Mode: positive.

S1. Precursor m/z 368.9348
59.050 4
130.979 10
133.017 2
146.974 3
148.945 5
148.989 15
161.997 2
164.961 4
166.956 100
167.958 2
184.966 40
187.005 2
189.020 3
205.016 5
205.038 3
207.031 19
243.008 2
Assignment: Unknown. Retention time: 2.3 min.

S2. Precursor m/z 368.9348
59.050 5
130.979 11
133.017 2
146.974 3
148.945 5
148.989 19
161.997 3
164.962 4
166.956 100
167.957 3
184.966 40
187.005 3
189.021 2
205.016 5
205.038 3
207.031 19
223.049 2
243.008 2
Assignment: No annotation. Retention time: 2.3 min.

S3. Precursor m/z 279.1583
56.965 2
57.071 14 C4H9+
115.958 10
117.955 5
133.017 3
133.927 3
133.968 5
135.965 3
149.023 100 C8H5O3+ loss of C8H18O
150.027 4
151.938 3
Assignment: Ion C16H23O4+, likely [M+H]+ of C16H22O4; structure open. Class: Benzene and substituted derivatives. Retention time: 2.3 min.
Ranked candidates for C16H22O4 [M+H]+: 0.16 Dibutyl phthalate, CCCCOC(=O)c1ccccc1C(=O)OCCCC; 0.13 Diisobutyl phthalate, CC(C)COC(=O)c1ccccc1C(=O)OCC(C)C; 0.03 Octyl hydrogen phthalate, CCCCCCCCOC(=O)c1ccccc1C(=O)O; 0.68 other

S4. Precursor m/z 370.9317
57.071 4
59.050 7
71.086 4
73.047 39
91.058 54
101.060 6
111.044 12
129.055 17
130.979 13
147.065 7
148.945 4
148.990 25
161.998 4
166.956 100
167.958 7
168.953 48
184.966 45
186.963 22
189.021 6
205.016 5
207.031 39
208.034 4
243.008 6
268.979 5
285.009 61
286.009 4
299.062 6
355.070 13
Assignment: No annotation. Retention time: 2.3 min.

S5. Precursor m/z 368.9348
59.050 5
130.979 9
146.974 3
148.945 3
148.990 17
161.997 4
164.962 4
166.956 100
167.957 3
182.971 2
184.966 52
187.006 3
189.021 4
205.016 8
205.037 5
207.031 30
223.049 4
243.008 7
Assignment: No annotation. Retention time: 2.3 min.

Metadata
Source given for the study: environmental samples
Method: carbonyl derivatization
Material: fracking fluid
Title: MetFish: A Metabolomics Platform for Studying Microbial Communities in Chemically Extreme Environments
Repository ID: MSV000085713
